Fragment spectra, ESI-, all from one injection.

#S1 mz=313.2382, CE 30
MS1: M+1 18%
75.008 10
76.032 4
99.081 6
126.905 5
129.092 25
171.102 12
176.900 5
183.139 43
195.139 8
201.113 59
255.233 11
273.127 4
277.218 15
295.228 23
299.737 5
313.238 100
Likely formula C18H34O4 ([M-H]-, ion C18H33O4-). Likely class: Fatty Acyls. Elutes at 4.8 min.
Peak assignments: 313.238 C18H33O4- (precursor); 295.228 C18H31O3- (loss of H2O); 277.218 C18H29O2- (loss of 2 H2O); 255.233 C16H31O2- (loss of C2H2O2); 201.113 C10H17O4-; 195.139 C12H19O2-; 183.139 C11H19O2-; 171.102 C9H15O3-; 129.092 C7H13O2-; 99.081 C6H11O-; 75.008 C2H3O3-

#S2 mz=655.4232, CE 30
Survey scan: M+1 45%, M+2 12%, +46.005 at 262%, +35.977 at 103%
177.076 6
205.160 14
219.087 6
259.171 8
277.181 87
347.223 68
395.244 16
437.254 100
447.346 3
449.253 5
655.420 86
Likely formula C39H60O8 ([M-H]-, ion C39H59O8-). Likely class: Benzene and substituted derivatives. Elutes at 4.8 min.
Candidates for C39H60O8 [M-H]-, with the chance of each: 0.55 CC(C)(C)c1cc(CCC(=O)OCC(CO)(CO)COC(=O)CCc2cc(C(C)(C)C)c(O)c(C(C)(C)C)c2)cc(C(C)(C)C)c1O; 0.45 none of these
Peak assignments: 655.420 C39H59O8- (precursor); 449.253 C25H37O7-; 437.254 C24H37O7-; 395.244 C22H35O6-; 347.223 C21H31O4-; 277.181 C17H25O3-; 259.171 C17H23O2-; 219.087 C9H15O6-; 205.160 C14H21O-; 177.076 C7H13O5-

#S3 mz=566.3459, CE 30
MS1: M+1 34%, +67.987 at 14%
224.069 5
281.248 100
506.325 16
Lipid: LPC 18:1 (C26H52NO7P, [M+HCOO]-). Elutes at 4.7 min.
Peak assignments: 506.325 C25H49NO7P- (loss of C2H4O2); 281.248 C18H33O2-; 224.069 C7H15NO5P-

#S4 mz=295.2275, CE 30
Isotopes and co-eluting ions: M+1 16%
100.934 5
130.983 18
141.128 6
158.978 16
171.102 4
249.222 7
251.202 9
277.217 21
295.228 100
Ion formula C18H31O3-; adduct and structure open. Likely class: Fatty Acyls. Elutes at 4.6 min.
Peak assignments: 295.228 C18H31O3- (precursor); 277.217 C18H29O2- (loss of H2O); 251.202 C16H27O2- (loss of C2H4O); 249.222 C17H29O- (loss of CH2O2); 171.102 C9H15O3-; 141.128 C9H17O-

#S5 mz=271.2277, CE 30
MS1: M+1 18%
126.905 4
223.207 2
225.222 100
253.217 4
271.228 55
Ion formula C16H31O3-; adduct and structure open. Elutes at 4.7 min.
Peak assignments: 271.228 C16H31O3- (precursor); 253.217 C16H29O2- (loss of H2O); 225.222 C15H29O- (loss of CH2O2)

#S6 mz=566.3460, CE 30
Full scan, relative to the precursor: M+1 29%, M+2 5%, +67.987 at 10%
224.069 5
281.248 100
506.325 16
[M+HCOO]- of LPC 18:1, C26H52NO7P (rule-based lipid annotation). Elutes at 4.6 min.
Peak assignments: 506.325 C25H49NO7P- (loss of C2H4O2); 281.248 C18H33O2-; 224.069 C7H15NO5P-

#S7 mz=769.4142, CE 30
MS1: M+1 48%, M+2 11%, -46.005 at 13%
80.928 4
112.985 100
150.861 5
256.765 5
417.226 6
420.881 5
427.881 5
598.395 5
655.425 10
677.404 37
Ion formula C41H60F3O10-; adduct and structure open. Likely class: Benzene and substituted derivatives. This ion alone may not settle the call. Elutes at 4.8 min.
Peak assignments: 112.985 C2F3O2-

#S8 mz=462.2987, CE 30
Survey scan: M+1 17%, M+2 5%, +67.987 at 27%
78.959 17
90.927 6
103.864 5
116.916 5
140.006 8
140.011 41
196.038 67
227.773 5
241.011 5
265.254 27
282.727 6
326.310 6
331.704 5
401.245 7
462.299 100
Ion formula C23H45NO6P-; adduct and structure open. Likely class: Glycerophospholipids. Elutes at 4.5 min.
Peak assignments: 462.299 C23H45NO6P- (precursor); 401.245 C21H38O5P- (loss of C2H7NO); 265.254 C18H33O-; 196.038 C5H11NO5P-; 140.011 C2H7NO4P-; 78.959 O3P-

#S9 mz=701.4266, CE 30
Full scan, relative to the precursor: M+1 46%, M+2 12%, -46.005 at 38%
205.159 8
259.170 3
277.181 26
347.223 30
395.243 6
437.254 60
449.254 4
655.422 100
Ion formula C40H61O10-; adduct and structure open. Elutes at 4.8 min.
Peak assignments: 655.422 C39H59O8- (loss of CH2O2); 449.254 C25H37O7-; 437.254 C24H37O7-; 395.243 C22H35O6-; 347.223 C21H31O4-; 277.181 C17H25O3-; 205.159 C14H21O-

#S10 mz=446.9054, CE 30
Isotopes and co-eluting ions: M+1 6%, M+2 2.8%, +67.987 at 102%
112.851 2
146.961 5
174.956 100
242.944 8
No annotation. Elutes at 4.4 min.

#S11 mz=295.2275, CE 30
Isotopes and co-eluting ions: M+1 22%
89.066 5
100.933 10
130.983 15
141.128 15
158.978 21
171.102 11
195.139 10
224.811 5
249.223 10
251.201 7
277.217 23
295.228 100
Ion formula C18H31O3-; adduct and structure open. Likely class: Fatty Acyls. Elutes at 4.5 min.
Peak assignments: 295.228 C18H31O3- (precursor); 277.217 C18H29O2- (loss of H2O); 251.201 C16H27O2- (loss of C2H4O); 249.223 C17H29O- (loss of CH2O2); 195.139 C12H19O2-; 171.102 C9H15O3-; 141.128 C9H17O-

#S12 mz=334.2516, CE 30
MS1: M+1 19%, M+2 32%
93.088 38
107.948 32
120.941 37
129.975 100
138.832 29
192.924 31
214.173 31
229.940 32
Unassigned. Elutes at 4.8 min.

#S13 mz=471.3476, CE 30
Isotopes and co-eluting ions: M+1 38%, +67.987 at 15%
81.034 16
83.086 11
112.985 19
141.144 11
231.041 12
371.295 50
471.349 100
Likely formula C30H48O4 ([M-H]-, ion C30H47O4-). Elutes at 4.6 min.
Candidates for C30H48O4 [M-H]-, with the chance of each: 0.23 Astraeusin O, CC(=CCC(O)C(C)C1CCC2(C)C3=C(CCC12C)C1(C)CCC(O)C(C)(C)C1CC3)C(=O)O; 0.15 3,22-Dihydroxycycloart-24-en-26-oic acid, CC(=CCC(O)C(C)C1CCC2(C)C3CCC4C(C)(C)C(O)CCC45CC35CCC12C)C(=O)O; 0.62 none of these
Peak assignments: 471.349 C30H47O4- (precursor); 371.295 C25H39O2-; 83.086 C6H11-; 81.034 C5H5O-

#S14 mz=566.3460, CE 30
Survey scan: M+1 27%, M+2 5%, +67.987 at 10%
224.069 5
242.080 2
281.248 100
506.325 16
Likely formula C26H52NO7P ([M+HCOO]-, ion C27H53NO9P-). Likely class: Glycerophospholipids. Elutes at 4.4 min.
Peak assignments: 506.325 C25H49NO7P- (loss of C2H4O2); 281.248 C18H33O2-; 224.069 C7H15NO5P-

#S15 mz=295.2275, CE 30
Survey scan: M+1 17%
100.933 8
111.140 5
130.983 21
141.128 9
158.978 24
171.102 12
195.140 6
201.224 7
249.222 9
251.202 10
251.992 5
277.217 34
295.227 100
Ion formula C18H31O3-; adduct and structure open. Elutes at 4.7 min.
Peak assignments: 295.227 C18H31O3- (precursor); 277.217 C18H29O2- (loss of H2O); 251.202 C16H27O2- (loss of C2H4O); 249.222 C17H29O- (loss of CH2O2); 195.140 C12H19O2-; 171.102 C9H15O3-; 141.128 C9H17O-

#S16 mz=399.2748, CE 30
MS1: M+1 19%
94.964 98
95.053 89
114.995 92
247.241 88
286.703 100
No annotation. Elutes at 4.6 min.

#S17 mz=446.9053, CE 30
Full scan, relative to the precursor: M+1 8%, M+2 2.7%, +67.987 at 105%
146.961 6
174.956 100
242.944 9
No annotation. Elutes at 4.7 min.

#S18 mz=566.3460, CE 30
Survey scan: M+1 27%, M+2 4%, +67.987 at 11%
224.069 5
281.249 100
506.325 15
Likely formula C26H52NO7P ([M+HCOO]-, ion C27H53NO9P-). Likely class: Glycerophospholipids. Elutes at 4.5 min.
Peak assignments: 506.325 C25H49NO7P- (loss of C2H4O2); 281.249 C18H33O2-; 224.069 C7H15NO5P-

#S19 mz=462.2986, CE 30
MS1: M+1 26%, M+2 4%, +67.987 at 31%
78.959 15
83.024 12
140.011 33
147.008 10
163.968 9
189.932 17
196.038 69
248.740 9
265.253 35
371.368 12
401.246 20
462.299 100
Ion formula C23H45NO6P-; adduct and structure open. Likely class: Glycerophospholipids. Elutes at 4.7 min.
Peak assignments: 462.299 C23H45NO6P- (precursor); 401.246 C21H38O5P- (loss of C2H7NO); 265.253 C18H33O-; 196.038 C5H11NO5P-; 140.011 C2H7NO4P-; 78.959 O3P-

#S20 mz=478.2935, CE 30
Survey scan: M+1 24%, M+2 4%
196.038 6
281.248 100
Level 3: LPE 18:1 | C23H46NO7P | [M-H]-. Elutes at 4.8 min.
Peak assignments: 281.248 C18H33O2-; 196.038 C5H11NO5P-

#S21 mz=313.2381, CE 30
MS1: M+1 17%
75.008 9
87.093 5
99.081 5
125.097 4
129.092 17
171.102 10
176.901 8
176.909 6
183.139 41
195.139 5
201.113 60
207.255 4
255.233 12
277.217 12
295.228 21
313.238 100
Likely formula C18H34O4 ([M-H]-, ion C18H33O4-). Likely class: Fatty Acyls. Elutes at 4.6 min.
Peak assignments: 313.238 C18H33O4- (precursor); 295.228 C18H31O3- (loss of H2O); 277.217 C18H29O2- (loss of 2 H2O); 255.233 C16H31O2- (loss of C2H2O2); 201.113 C10H17O4-; 195.139 C12H19O2-; 183.139 C11H19O2-; 171.102 C9H15O3-; 129.092 C7H13O2-; 125.097 C8H13O-; 99.081 C6H11O-; 75.008 C2H3O3-

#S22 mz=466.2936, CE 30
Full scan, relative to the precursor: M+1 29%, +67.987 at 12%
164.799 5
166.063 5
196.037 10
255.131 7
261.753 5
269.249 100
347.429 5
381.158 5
LPE 17:0, C22H46NO7P, [M-H]-; lysophosphatidylethanolamine by its class-specific fragments. Elutes at 4.4 min.
Peak assignments: 269.249 C17H33O2-; 196.037 C5H11NO5P-

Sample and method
Species: Helicoverpa armigera
Acquired on: Thermo Fusion Tribrid Orbitrap
Sample: time: late response (48 h); material: whole larvae; treatment: artificial diet (control); method: negative mode; medium: artificial diet; chromatography: Reversed phase; ACQUITY UPLC HSS T3 (100 x 2.1mm,1.8um)
Project: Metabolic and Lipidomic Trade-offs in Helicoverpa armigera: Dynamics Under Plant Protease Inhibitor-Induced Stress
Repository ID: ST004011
